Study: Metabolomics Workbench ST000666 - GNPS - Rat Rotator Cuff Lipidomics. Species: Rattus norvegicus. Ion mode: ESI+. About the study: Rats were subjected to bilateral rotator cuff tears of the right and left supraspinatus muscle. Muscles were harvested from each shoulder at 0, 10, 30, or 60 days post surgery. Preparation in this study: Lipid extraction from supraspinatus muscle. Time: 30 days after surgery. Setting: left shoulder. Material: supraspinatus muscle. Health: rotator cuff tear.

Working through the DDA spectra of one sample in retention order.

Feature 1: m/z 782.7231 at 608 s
184.0719  100, 225.2225  4, 481.4272  4 [C30H57O4+], 495.4398  9 [C31H59O4+], 509.4557  73 [C32H61O4+], 523.4694  61 [C33H63O4+], 537.4832  42, 551.4982  12
565.5153  2, 782.7242  96 [C48H96NO6+ precursor]
ID: [M+NH4]+ of TG 45:0, C48H92O6 (rule-based lipid annotation). Sum composition; the individual chains are not resolved.

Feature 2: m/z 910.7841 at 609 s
313.2735  6 [C19H37O3+], 337.2745  4 [C21H37O3+], 575.5028  33 [C37H67O4+], 576.5052  57, 577.5164  10 [C37H69O4+], 578.5225  15, 589.5182  4 [C38H69O4+], 597.4894  5 [C39H65O4+]
598.4917  4, 599.5002  10 [C39H67O4+], 600.5055  15, 601.5236  4, 611.5034  4 [C40H67O4+], 613.5173  12 [C40H69O4+], 615.5334  3 [C40H71O4+], 623.5043  10 [C41H67O4+]
624.5056  22, 651.5380  4 [C43H71O4+], 880.7435  13 [C56H98NO6+ loss of C2H6], 893.7595  14 [C58H101O6+ loss of NH3], 897.7744  60 [C57H103NO6+•], 910.7852  100 [C58H104NO6+ precursor]
ID: Composition C58H104NO6+; not identified further. Class: Glycerolipids. Estimated probability 0.97.

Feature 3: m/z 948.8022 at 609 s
263.2373  1, 295.2414  1, 313.2532  3 [C22H33O+], 315.2678  1, 337.2738  3 [C21H37O3+], 339.2888  2 [C21H39O3+], 575.4931  1, 599.5027  12 [C39H67O4+]
601.5176  33 [C39H69O4+], 603.5303  1, 623.5012  2 [C41H67O4+], 625.5184  2 [C41H69O4+], 627.5338  7 [C41H71O4+], 649.5182  27 [C43H69O4+], 651.5329  37 [C43H71O4+], 653.5505  2 [C43H73O4+]
910.7906  2 [C58H104NO6+ loss of C3H2], 913.7658  3 [C61H101O5+ loss of H2O + NH3], 919.7166  7, 931.7734  32 [C61H103O6+ loss of NH3], 945.7928  2, 948.7991  100 [C61H106NO6+ precursor]
ID: Level 3: TG 58:8 | C61H102O6 | [M+NH4]+. Only the total of carbons and double bonds is known.

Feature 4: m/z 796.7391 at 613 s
495.4387  2, 523.4711  100 [C33H63O4+], 551.5031  54 [C35H67O4+], 599.5040  31, 796.7384  96 [C49H98NO6+ precursor]
ID: [M+NH4]+ of TG 46:0, C49H94O6 (rule-based lipid annotation). Only the total of carbons and double bonds is known.

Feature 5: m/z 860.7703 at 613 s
263.2375  7 [C18H31O+], 265.2524  2, 523.4725  7 [C33H63O4+], 547.4724  2, 551.5042  6 [C35H67O4+], 561.4861  91 [C36H65O4+], 563.5016  100 [C36H67O4+], 565.5157  2
573.4879  19 [C37H65O4+], 575.5022  59 [C37H67O4+], 577.5172  7 [C37H69O4+], 587.5021  61 [C38H67O4+], 589.5184  23 [C38H69O4+], 601.5175  98 [C39H69O4+], 603.5331  6 [C39H71O4+], 615.5336  2
796.7405  5 [C49H98NO6+ loss of C5H4], 825.7341  5 [C54H97O5+ loss of H2O + NH3], 843.7443  27 [C54H99O6+ loss of NH3], 858.0472  5, 860.7692  100 [C54H102NO6+ precursor]
ID: triacylglycerol; TG 51:3; C54H98O6; [M+NH4]+.

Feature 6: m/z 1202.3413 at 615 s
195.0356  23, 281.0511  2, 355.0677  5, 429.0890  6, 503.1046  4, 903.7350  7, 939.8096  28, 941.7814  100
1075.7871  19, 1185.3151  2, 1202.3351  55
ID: Not annotated.

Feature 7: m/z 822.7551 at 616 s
211.2065  3, 237.2213  3, 239.2374  6 [C16H31O+], 265.2532  4, 313.2736  3, 521.4564  10 [C33H61O4+], 523.4686  81, 547.7537  4
549.4848  100 [C35H65O4+], 550.4767  10, 551.5000  77, 577.5154  89, 605.5490  5 [C39H73O4+], 805.7262  7 [C51H97O6+ loss of NH3], 820.1517  5, 822.7509  45 [C51H100NO6+ precursor]
ID: [M+NH4]+ of TG 48:1, C51H96O6 (rule-based lipid annotation). Sum composition; the individual chains are not resolved.

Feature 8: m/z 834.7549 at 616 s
239.2382  3 [C16H31O+], 265.2535  2, 313.2740  3, 521.4557  2, 523.4718  33 [C33H63O4+], 535.4720  5 [C34H63O4+], 537.4861  20 [C34H65O4+], 547.4708  2
549.4876  80 [C35H65O4+], 551.5021  33 [C35H67O4+], 561.4875  29 [C36H65O4+], 563.5010  3, 575.5023  22 [C37H67O4+], 577.5186  55 [C37H69O4+], 589.5182  2, 605.5494  2
834.7543  100 [C52H100NO6+ precursor]
ID: triacylglycerol; TG 49:2; C52H96O6; [M+NH4]+.

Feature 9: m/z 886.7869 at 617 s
263.2373  5 [C18H31O+], 327.2896  2, 337.2738  2, 563.5012  2, 573.4862  3, 575.5035  6 [C37H67O4+], 585.4872  3, 587.5018  44 [C38H67O4+]
589.5158  100 [C38H69O4+], 591.5316  11 [C38H71O4+], 599.5010  69 [C39H67O4+], 601.5167  39 [C39H69O4+], 603.5323  6 [C39H71O4+], 613.5181  7 [C40H69O4+], 615.5324  3, 627.5344  3
851.7489  5 [C56H99O5+ loss of H2O + NH3], 862.7773  2, 865.7285  6, 869.7580  45 [C56H101O6+ loss of NH3], 883.9778  4, 886.7827  88 [C56H104NO6+ precursor]
ID: [M+NH4]+ of TG 53:4, C56H100O6 (rule-based lipid annotation).

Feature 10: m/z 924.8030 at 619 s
203.1792  5 [C15H23+], 265.2527  3, 269.2265  6 [C20H29+], 287.2369  10 [C20H31O+], 295.2420  2, 313.2561  8, 315.2681  2, 337.2733  3
339.2892  14 [C21H39O3+], 575.5016  18 [C37H67O4+], 577.5168  38 [C37H69O4+], 601.5176  11 [C39H69O4+], 603.5313  100 [C39H71O4+], 623.5019  10 [C41H67O4+], 625.5162  68 [C41H69O4+], 627.5330  21 [C41H71O4+]
651.5323  44 [C43H71O4+], 653.5491  2, 889.7659  7 [C59H101O5+ loss of H2O + NH3], 907.7723  68 [C59H103O6+ loss of NH3], 921.8717  5, 924.7983  96 [C59H106NO6+ precursor]
ID: [M+NH4]+ of TG 56:6, C59H102O6 (rule-based lipid annotation). Only the total of carbons and double bonds is known.

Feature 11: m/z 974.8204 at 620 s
203.1774  1, 287.2355  1 [C20H31O+], 311.2375  1, 341.3060  2 [C21H41O3+], 603.5331  9 [C39H71O4+], 625.5222  1, 627.5309  7, 629.5475  11 [C41H73O4+]
647.5010  4 [C43H67O4+], 649.5139  2, 651.5336  3 [C43H71O4+], 653.5488  11 [C43H73O4+], 673.5152  3, 675.5375  1 [C45H71O4+], 677.5477  1 [C45H73O4+], 880.7402  5 [C56H98NO6+ loss of C7H10]
931.7692  2, 948.7995  22 [C61H106NO6+ loss of C2H2], 957.7887  6 [C63H105O6+ loss of NH3], 965.7322  2, 965.8268  18, 974.8145  100 [C63H108NO6+ precursor]
ID: Composition C63H108NO6+; not identified further. Class: Glycerolipids. Estimated probability 0.94.

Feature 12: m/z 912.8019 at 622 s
563.5002  2 [C36H67O4+], 565.5176  3 [C36H69O4+], 575.5009  1 [C37H67O4+], 577.5148  2, 589.5170  3 [C38H69O4+], 591.5340  7 [C38H71O4+], 597.4865  2 [C39H65O4+], 599.4997  8
601.5172  2 [C39H69O4+], 603.5324  1 [C39H71O4+], 613.5172  6 [C40H69O4+], 615.5332  16 [C40H71O4+], 617.5502  3 [C40H73O4+], 625.5182  5 [C41H69O4+], 639.5339  4 [C42H71O4+], 653.5497  1 [C43H73O4+]
853.7233  20 [C55H97O6+ loss of C3H9N], 869.6962  8, 869.8472  6, 894.8624  2, 895.7739  12 [C58H103O6+ loss of NH3], 912.7994  100 [C58H106NO6+ precursor]
ID: Level 3: TG 55:5 | C58H102O6 | [M+NH4]+.

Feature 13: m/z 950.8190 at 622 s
313.2528  3 [C22H33O+], 337.2731  1 [C21H37O3+], 339.2884  2 [C21H39O3+], 341.3040  1 [C21H41O3+], 575.4995  1, 577.5153  2, 601.5176  7 [C39H69O4+], 603.5330  25 [C39H71O4+]
623.5004  3 [C41H67O4+], 625.5161  2 [C41H69O4+], 627.5336  1, 629.5490  15 [C41H73O4+], 631.5643  1 [C41H75O4+], 649.5177  14 [C43H69O4+], 651.5330  17 [C43H71O4+], 653.5487  18 [C43H73O4+]
677.5491  2 [C45H73O4+], 912.8010  4 [C58H106NO6+ loss of C3H2], 915.7758  2 [C61H103O5+ loss of H2O + NH3], 933.7894  24 [C61H105O6+ loss of NH3], 947.8078  2, 950.8140  100 [C61H108NO6+ precursor]
ID: Lipid: TG 58:7 (C61H104O6, [M+NH4]+).

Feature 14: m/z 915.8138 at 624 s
59.0638  10, 245.2270  1, 247.2420  1, 263.2383  4 [C18H31O+], 265.2529  3 [C18H33O+], 319.2647  1, 337.2729  2, 339.2893  3 [C21H39O3+]
341.3066  1, 575.5031  3, 577.5175  2, 599.5016  23, 601.5164  54, 603.5326  55, 605.5441  3 [C34H73N2O6+], 627.5314  4
883.7755  3, 915.8108  100 [C57H107N2O6+ precursor]
ID: Composition C57H107N2O6+; not identified further. Another ion of the same compound would help confirm this. Estimated probability 0.94.

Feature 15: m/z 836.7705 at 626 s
535.4700  4 [C34H63O4+], 537.4865  33 [C34H65O4+], 549.4870  7 [C35H65O4+], 551.5019  11 [C35H67O4+], 563.5015  56 [C36H67O4+], 565.5176  6 [C36H69O4+], 577.5176  35 [C37H69O4+], 579.5334  1
591.5322  4 [C38H71O4+], 601.5187  9, 606.5472  6 [C38H72NO4+], 836.7680  100 [C52H102NO6+ precursor]
ID: triacylglycerol; TG 49:1; C52H98O6; [M+NH4]+.

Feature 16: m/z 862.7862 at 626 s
263.2375  6 [C18H31O+], 265.2524  2, 313.2743  3, 537.4865  2, 547.4719  2, 549.4863  3, 561.4863  31 [C36H65O4+], 563.5004  80 [C36H67O4+]
565.5160  79 [C36H69O4+], 575.5004  91 [C37H67O4+], 577.5165  44 [C37H69O4+], 589.5159  100 [C38H69O4+], 591.5323  15 [C38H71O4+], 603.5322  58 [C39H71O4+], 605.5465  2, 617.5493  3
841.7275  3, 845.7582  8 [C54H101O6+ loss of NH3], 860.0599  5, 862.7831  75 [C54H104NO6+ precursor]
ID: triacylglycerol; TG 51:2; C54H100O6; [M+NH4]+. Sum composition; the individual chains are not resolved.

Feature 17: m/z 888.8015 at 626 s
263.2374  6 [C18H31O+], 265.2524  4, 327.2899  3, 339.2895  3, 561.4872  5 [C36H65O4+], 563.5029  3, 573.4858  4 [C37H65O4+], 575.5014  26 [C37H67O4+]
577.5170  4 [C37H69O4+], 587.5013  8 [C38H67O4+], 589.5153  100, 591.5305  80, 601.5153  90, 603.5311  48, 615.5325  29 [C40H71O4+], 617.5483  9 [C40H73O4+]
629.5499  6 [C41H73O4+], 853.7616  4 [C56H101O5+ loss of H2O + NH3], 871.7729  26 [C56H103O6+ loss of NH3], 883.7744  9, 885.9894  5, 888.7982  83 [C56H106NO6+ precursor]
ID: [M+NH4]+ of TG 53:3, C56H102O6 (rule-based lipid annotation).

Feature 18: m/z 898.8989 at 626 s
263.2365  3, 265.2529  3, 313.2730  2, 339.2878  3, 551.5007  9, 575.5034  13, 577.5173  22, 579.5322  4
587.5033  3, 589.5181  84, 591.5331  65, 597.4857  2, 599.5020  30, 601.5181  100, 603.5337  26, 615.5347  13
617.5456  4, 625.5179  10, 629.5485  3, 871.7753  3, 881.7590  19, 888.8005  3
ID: No confident match or formula.

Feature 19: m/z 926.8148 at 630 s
313.2695  5, 315.2685  7 [C22H35O+], 339.2896  5 [C21H39O3+], 341.3057  3 [C21H41O3+], 577.5175  51 [C37H69O4+], 579.5333  15 [C37H71O4+], 580.5381  5, 581.5412  5
599.5024  11 [C39H67O4+], 601.5185  10 [C39H69O4+], 603.5330  38 [C39H71O4+], 605.5494  25 [C39H73O4+], 625.5178  36 [C41H69O4+], 627.5326  53 [C41H71O4+], 629.5487  30 [C41H73O4+], 631.5657  5 [C41H75O4+]
653.5486  51 [C43H73O4+], 891.7809  8 [C59H103O5+ loss of H2O + NH3], 893.7604  11, 909.7889  59 [C59H105O6+ loss of NH3], 923.8846  4, 926.8141  100 [C59H108NO6+ precursor]
ID: [M+NH4]+ of TG 56:5, C59H104O6 (rule-based lipid annotation).

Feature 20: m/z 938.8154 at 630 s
339.2889  3 [C21H39O3+], 577.5202  27 [C37H69O4+], 579.5342  7 [C37H71O4+], 591.5349  6 [C38H71O4+], 593.5493  7 [C38H73O4+], 599.5045  5 [C39H67O4+], 601.5206  4 [C39H69O4+], 603.5356  20 [C39H71O4+]
605.5512  14 [C39H73O4+], 617.5506  14 [C40H73O4+], 623.4989  5, 625.5193  18 [C41H69O4+], 627.5339  29 [C41H71O4+], 629.5509  15 [C41H73O4+], 639.5363  3 [C42H71O4+], 651.5382  3 [C43H71O4+]
653.5500  26 [C43H73O4+], 856.7489  3 [C55H100O6+•], 909.7915  10 [C59H105O6+ loss of CH3N], 921.7916  7 [C60H105O6+ loss of NH3], 926.8122  9, 938.8179  100 [C60H108NO6+ precursor]
ID: Composition C60H108NO6+; not identified further. Class: Glycerolipids. Estimated probability 0.97.

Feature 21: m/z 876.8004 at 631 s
239.2366  5 [C16H31O+], 265.2520  11 [C18H33O+], 313.2734  5 [C19H37O3+], 339.2889  6 [C21H39O3+], 549.4859  5 [C35H65O4+], 575.5000  38, 577.5146  100, 578.3088  18
578.5298  19, 578.7330  8, 578.7599  5, 578.9129  24, 579.0924  28, 579.2861  24, 579.5229  15, 601.6293  4 [C42H81O+]
603.5302  99, 604.5700  20 [C39H74NO3+], 605.5428  25, 859.7718  24 [C55H103O6+ loss of NH3], 874.0242  8, 876.7966  45 [C55H106NO6+ precursor]
ID: [M+NH4]+ of TG 52:2, C55H102O6 (rule-based lipid annotation). Sum composition; the individual chains are not resolved.

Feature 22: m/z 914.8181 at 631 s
263.2375  1, 587.5057  1, 589.5175  2 [C38H69O4+], 591.5327  2 [C38H71O4+], 599.5014  15 [C39H67O4+], 601.5171  16 [C39H69O4+], 603.5316  4 [C39H71O4+], 613.5168  2 [C40H69O4+]
615.5332  20 [C40H71O4+], 617.5483  38 [C40H73O4+], 619.5626  2 [C40H75O4+], 627.5333  3 [C41H71O4+], 629.5425  1, 641.5494  1, 879.7746  2, 890.8032  2
891.8102  18, 897.7890  13 [C58H105O6+ loss of NH3], 911.9225  1, 914.8138  100 [C58H108NO6+ precursor]
ID: Level 3: TG 55:4 | C58H104O6 | [M+NH4]+.

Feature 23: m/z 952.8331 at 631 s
297.2581  2 [C22H33+], 313.2534  3 [C22H33O+], 315.2687  4 [C22H35O+], 339.2897  2 [C21H39O3+], 341.3052  2 [C21H41O3+], 577.5144  2, 601.5184  2 [C39H69O4+], 603.5336  38 [C39H71O4+]
605.5486  17 [C39H73O4+], 607.5539  2, 625.5187  5 [C41H69O4+], 631.5654  8 [C41H75O4+], 651.5334  29 [C43H71O4+], 653.5490  31 [C43H73O4+], 655.5646  17 [C43H75O4+], 679.5638  4 [C45H75O4+]
917.7936  4 [C61H105O5+ loss of H2O + NH3], 919.7895  5, 930.8265  4, 935.8052  39 [C61H107O6+ loss of NH3], 949.8118  3, 952.8304  100 [C61H110NO6+ precursor]
ID: Lipid: TG 58:6 (C61H106O6, [M+NH4]+). Sum composition; the individual chains are not resolved.

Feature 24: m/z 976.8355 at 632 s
311.2368  2 [C22H31O+], 551.5046  1 [C35H67O4+], 603.5347  2 [C39H71O4+], 605.5473  2 [C39H73O4+], 627.5337  2 [C41H71O4+], 629.5516  2 [C41H73O4+], 631.5649  23 [C41H75O4+], 649.5194  2 [C43H69O4+]
651.5332  3 [C43H71O4+], 653.5444  2, 655.5627  5 [C43H75O4+], 675.5319  4 [C45H71O4+], 677.5451  2, 679.5645  1 [C45H75O4+], 882.7604  5, 938.8158  2 [C60H108NO6+ loss of C3H2]
952.8328  2, 955.8315  20, 959.8095  5 [C63H107O6+ loss of NH3], 967.7466  2, 967.8421  15, 976.8326  100 [C63H110NO6+ precursor]
ID: [M+NH4]+ of TG 60:8, C63H106O6 (rule-based lipid annotation).

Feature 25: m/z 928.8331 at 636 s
263.2370  5 [C18H31O+], 265.2527  3, 293.2839  3, 339.2901  3, 367.3211  3, 573.4874  2, 575.5022  4 [C37H67O4+], 599.5021  6 [C39H67O4+]
601.5158  81 [C39H69O4+], 603.5311  48, 605.5486  5 [C39H73O4+], 627.5336  30 [C41H71O4+], 629.5469  100 [C41H73O4+], 631.5625  78 [C41H75O4+], 655.5649  6 [C43H75O4+], 657.5806  2
893.7950  7 [C59H105O5+ loss of H2O + NH3], 911.8040  47 [C59H107O6+ loss of NH3], 925.8909  5, 928.8301  70 [C59H110NO6+ precursor]
ID: Lipid: TG 56:4 (C59H106O6, [M+NH4]+).
